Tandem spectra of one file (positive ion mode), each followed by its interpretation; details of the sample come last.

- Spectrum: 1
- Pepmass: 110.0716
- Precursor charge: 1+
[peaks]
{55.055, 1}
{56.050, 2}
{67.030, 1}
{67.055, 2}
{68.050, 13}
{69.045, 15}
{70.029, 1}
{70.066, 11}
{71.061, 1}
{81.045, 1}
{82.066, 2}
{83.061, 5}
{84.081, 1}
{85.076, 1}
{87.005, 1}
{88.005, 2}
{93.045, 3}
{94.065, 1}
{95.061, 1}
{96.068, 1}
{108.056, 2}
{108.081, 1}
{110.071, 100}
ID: Composition C5H8N3+; not identified further. Confidence 1.00. Eluted at 4.9 min.
Fragment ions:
- 55.055 C4H7+ (loss of CHN3)
- 56.050 C3H6N+ (loss of C2H2N2)
- 67.030 C3H3N2+ (loss of C2H5N)
- 68.050 C4H6N+ (loss of CH2N2)
- 69.045 C3H5N2+ (loss of C2H3N)
- 70.066 C4H8N+ (loss of CN2)
- 71.061 C3H7N2+ (loss of C2HN)
- 81.045 C4H5N2+ (loss of CH3N)
- 83.061 C4H7N2+ (loss of HCN)
- 93.045 C5H5N2+ (loss of NH3)

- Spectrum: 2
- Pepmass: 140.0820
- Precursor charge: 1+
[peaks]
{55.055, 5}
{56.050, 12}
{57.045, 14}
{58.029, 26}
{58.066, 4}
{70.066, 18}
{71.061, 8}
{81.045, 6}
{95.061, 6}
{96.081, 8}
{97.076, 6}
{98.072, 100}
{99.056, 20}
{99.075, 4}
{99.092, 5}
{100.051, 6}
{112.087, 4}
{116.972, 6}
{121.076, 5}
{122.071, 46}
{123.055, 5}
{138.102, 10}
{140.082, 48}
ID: Likely formula C6H9N3O ([M+H]+, ion C6H10N3O+). Confidence 0.85. Eluted at 4.9 min.
Fragment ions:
- 55.055 C4H7+ (loss of C2H3N3O)
- 56.050 C3H6N+ (loss of C3H4N2O)
- 57.045 C2H5N2+ (loss of C4H5NO)
- 58.029 C2H4NO+ (loss of C4H6N2)
- 58.066 C3H8N+ (loss of C3H2N2O)
- 70.066 C4H8N+ (loss of C2H2N2O)
- 71.061 C3H7N2+ (loss of C3H3NO)
- 81.045 C4H5N2+ (loss of C2H5NO)
- 95.061 C5H7N2+ (loss of CH3NO)
- 97.076 C5H9N2+ (loss of HNCO)
- 98.072 C4H8N3+ (loss of C2H2O)
- 99.056 C4H7N2O+ (loss of C2H3N)
- 100.051 C3H6N3O+ (loss of C3H4)
- 112.087 C5H10N3+ (loss of CO)
- 122.071 C6H8N3+ (loss of H2O)
- 123.055 C6H7N2O+ (loss of NH3)
- 140.082 precursor

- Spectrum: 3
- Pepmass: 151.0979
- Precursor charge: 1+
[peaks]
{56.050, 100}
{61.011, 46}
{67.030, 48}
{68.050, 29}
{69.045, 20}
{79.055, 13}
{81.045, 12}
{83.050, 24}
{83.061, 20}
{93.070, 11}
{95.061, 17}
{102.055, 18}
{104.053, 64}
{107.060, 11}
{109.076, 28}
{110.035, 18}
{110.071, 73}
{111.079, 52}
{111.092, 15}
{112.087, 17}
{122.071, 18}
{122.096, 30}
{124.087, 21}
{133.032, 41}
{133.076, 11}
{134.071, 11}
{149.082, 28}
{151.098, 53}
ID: Composition C7H11N4+; not identified further. Confidence 0.92. Eluted at 5.0 min.
Fragment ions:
- 56.050 C3H6N+ (loss of C4H5N3)
- 67.030 C3H3N2+ (loss of C4H8N2)
- 68.050 C4H6N+ (loss of C3H5N3)
- 69.045 C3H5N2+ (loss of C4H6N2)
- 81.045 C4H5N2+ (loss of C3H6N2)
- 83.061 C4H7N2+ (loss of C3H4N2)
- 95.061 C5H7N2+ (loss of C2H4N2)
- 107.060 C6H7N2+ (loss of CH4N2)
- 109.076 C6H9N2+ (loss of CH2N2)
- 110.071 C5H8N3+ (loss of C2H3N)
- 111.092 C6H11N2+ (loss of CN2)
- 112.087 C5H10N3+ (loss of C2HN)
- 122.071 C6H8N3+ (loss of CH3N)
- 124.087 C6H10N3+ (loss of HCN)
- 134.071 C7H8N3+ (loss of NH3)
- 151.098 precursor

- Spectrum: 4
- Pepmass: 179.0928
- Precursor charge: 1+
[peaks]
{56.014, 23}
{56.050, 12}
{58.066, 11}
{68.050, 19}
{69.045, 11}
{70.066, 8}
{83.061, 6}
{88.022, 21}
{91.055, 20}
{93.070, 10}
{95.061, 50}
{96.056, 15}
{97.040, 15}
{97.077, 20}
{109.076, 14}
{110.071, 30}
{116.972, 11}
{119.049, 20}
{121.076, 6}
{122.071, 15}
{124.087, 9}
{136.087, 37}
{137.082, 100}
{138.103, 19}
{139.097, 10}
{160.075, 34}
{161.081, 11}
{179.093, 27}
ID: Composition C8H11N4O+; not identified further. Confidence 0.91. Eluted at 5.0 min.
Fragment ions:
- 56.014 C2H2NO+
- 56.050 C3H6N+
- 58.066 C3H8N+
- 68.050 C4H6N+
- 69.045 C3H5N2+
- 70.066 C4H8N+
- 83.061 C4H7N2+ (loss of C4H4N2O)
- 95.061 C5H7N2+ (loss of C3H4N2O)
- 96.056 C4H6N3+ (loss of C4H5NO)
- 97.040 C4H5N2O+ (loss of C4H6N2)
- 97.077 C5H9N2+ (loss of C3H2N2O)
- 109.076 C6H9N2+ (loss of C2H2N2O)
- 110.071 C5H8N3+ (loss of C3H3NO)
- 121.076 C7H9N2+ (loss of CH2N2O)
- 122.071 C6H8N3+ (loss of C2H3NO)
- 124.087 C6H10N3+ (loss of C2HNO)
- 136.087 C7H10N3+ (loss of HNCO)
- 137.082 C6H9N4+ (loss of C2H2O)
- 160.075 C8H8N4+•
- 179.093 precursor

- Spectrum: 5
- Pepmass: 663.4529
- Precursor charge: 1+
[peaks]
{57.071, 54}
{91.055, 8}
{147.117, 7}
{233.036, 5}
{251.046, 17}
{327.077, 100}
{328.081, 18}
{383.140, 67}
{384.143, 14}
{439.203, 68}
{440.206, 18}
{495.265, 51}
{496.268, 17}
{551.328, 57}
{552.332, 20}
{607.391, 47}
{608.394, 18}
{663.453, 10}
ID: Tentative: Tris(2,4-di-tert-butylphenyl)phosphate (C42H63O4P, [M+H]+), c1cc(C(C)(C)C)cc(C(C)(C)C)c1OP(=O)(Oc1ccc(C(C)(C)C)cc1C(C)(C)C)Oc1ccc(C(C)(C)C)cc1C(C)(C)C, or a close isomer. Eluted at 5.0 min.
Fragment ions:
- 327.077 C18H16O4P+
- 383.140 C22H24O4P+
- 439.203 C26H32O4P+
- 495.265 C30H40O4P+
- 551.328 C34H48O4P+
- 607.391 C38H56O4P+ (loss of C4H8)
- 663.453 precursor

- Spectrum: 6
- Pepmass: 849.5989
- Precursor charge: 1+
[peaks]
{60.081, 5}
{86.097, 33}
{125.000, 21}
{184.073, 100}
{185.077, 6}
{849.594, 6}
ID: Unknown. Eluted at 5.0 min.

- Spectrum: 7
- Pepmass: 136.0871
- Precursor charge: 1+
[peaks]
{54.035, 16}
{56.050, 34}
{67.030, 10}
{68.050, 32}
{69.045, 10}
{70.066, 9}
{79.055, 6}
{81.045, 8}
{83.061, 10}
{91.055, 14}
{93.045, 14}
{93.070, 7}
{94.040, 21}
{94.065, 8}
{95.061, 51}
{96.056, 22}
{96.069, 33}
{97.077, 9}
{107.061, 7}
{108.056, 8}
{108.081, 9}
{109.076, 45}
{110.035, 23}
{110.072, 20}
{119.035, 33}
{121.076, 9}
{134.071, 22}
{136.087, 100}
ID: Composition C7H10N3+; not identified further. Confidence 0.96. Eluted at 5.0 min.
Fragment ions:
- 54.035 C3H4N+ (loss of C4H6N2)
- 56.050 C3H6N+ (loss of C4H4N2)
- 67.030 C3H3N2+ (loss of C4H7N)
- 68.050 C4H6N+ (loss of C3H4N2)
- 69.045 C3H5N2+ (loss of C4H5N)
- 70.066 C4H8N+ (loss of C3H2N2)
- 79.055 C6H7+ (loss of CH3N3)
- 81.045 C4H5N2+ (loss of C3H5N)
- 83.061 C4H7N2+ (loss of C3H3N)
- 93.045 C5H5N2+ (loss of C2H5N)
- 94.040 C4H4N3+ (loss of C3H6)
- 94.065 C6H8N+ (loss of CH2N2)
- 95.061 C5H7N2+ (loss of C2H3N)
- 96.056 C4H6N3+ (loss of C3H4)
- 97.077 C5H9N2+ (loss of C2HN)
- 107.061 C6H7N2+ (loss of CH3N)
- 108.056 C5H6N3+ (loss of C2H4)
- 109.076 C6H9N2+ (loss of HCN)
- 110.072 C5H8N3+ (loss of C2H2)
- 136.087 precursor

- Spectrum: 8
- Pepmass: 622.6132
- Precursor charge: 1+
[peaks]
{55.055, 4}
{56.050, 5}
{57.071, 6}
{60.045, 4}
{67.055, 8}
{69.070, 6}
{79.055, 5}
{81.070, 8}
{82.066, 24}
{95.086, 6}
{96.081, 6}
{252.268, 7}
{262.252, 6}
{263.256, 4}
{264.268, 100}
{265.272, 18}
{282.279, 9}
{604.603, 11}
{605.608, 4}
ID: Cer 18:1;O2/22:0, C40H79NO3, [M+H]+; ceramide by its class-specific fragments. Eluted at 5.0 min.
Fragment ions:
- 55.055 C4H7+
- 56.050 C3H6N+
- 57.071 C4H9+
- 60.045 C2H6NO+
- 67.055 C5H7+
- 69.070 C5H9+
- 79.055 C6H7+
- 81.070 C6H9+
- 82.066 C5H8N+
- 95.086 C7H11+
- 96.081 C6H10N+
- 264.268 C18H34N+
- 282.279 C18H36NO+
- 604.603 C40H78NO2+ (loss of H2O)

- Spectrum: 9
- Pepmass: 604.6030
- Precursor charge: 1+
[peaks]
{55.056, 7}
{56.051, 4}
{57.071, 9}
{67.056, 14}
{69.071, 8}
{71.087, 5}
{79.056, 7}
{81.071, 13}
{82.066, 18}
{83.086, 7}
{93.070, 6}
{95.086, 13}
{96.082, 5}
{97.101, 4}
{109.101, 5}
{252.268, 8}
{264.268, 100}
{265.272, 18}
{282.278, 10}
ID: Level 3: Cer 18:1;O2/22:0 | C40H79NO3 | [M+H-H2O]+. Eluted at 5.0 min.
Fragment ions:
- 82.066 C5H8N+
- 83.086 C6H11+
- 93.070 C7H9+
- 95.086 C7H11+
- 96.082 C6H10N+
- 97.101 C7H13+
- 109.101 C8H13+
- 252.268 C17H34N+
- 264.268 C18H34N+
- 282.278 C18H36NO+

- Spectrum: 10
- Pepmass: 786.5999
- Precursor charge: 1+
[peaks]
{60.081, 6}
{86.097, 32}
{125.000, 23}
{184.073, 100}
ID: Fragments are those of a phosphatidylcholine. Mass fits PC 36:2, C44H84NO8P, as [M+H]+. Eluted at 5.1 min.
Fragment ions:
- 60.081 C3H10N+
- 86.097 C5H12N+
- 125.000 C2H6O4P+
- 184.073 C5H15NO4P+

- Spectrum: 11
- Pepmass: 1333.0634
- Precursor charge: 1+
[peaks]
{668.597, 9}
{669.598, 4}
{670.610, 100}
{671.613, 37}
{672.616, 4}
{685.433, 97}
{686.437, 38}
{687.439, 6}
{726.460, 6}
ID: Unassigned. Eluted at 5.1 min.

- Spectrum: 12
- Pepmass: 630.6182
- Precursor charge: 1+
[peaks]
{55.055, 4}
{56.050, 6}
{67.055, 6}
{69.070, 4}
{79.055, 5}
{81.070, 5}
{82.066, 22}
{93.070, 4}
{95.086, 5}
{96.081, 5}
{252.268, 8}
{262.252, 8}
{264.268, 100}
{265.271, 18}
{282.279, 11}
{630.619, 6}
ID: ceramide; Cer 18:1;O2/24:1; C42H81NO3; [M+H-H2O]+. Double-bond positions are not determined. Eluted at 5.1 min.
Fragment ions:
- 55.055 C4H7+
- 56.050 C3H6N+
- 67.055 C5H7+
- 69.070 C5H9+
- 79.055 C6H7+
- 81.070 C6H9+
- 82.066 C5H8N+
- 93.070 C7H9+
- 95.086 C7H11+
- 96.081 C6H10N+
- 252.268 C17H34N+
- 262.252 C18H32N+
- 264.268 C18H34N+
- 282.279 C18H36NO+
- 630.619 precursor

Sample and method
Organism or sample type: Mus musculus
Instrument: Q Exactive Plus
Preparation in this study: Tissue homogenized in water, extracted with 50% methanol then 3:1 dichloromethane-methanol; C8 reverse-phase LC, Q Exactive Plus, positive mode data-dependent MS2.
Time: 10 days of treatment
Intestine segment position: A
Material: large intestine tissue
Treatment: carnitine
Health: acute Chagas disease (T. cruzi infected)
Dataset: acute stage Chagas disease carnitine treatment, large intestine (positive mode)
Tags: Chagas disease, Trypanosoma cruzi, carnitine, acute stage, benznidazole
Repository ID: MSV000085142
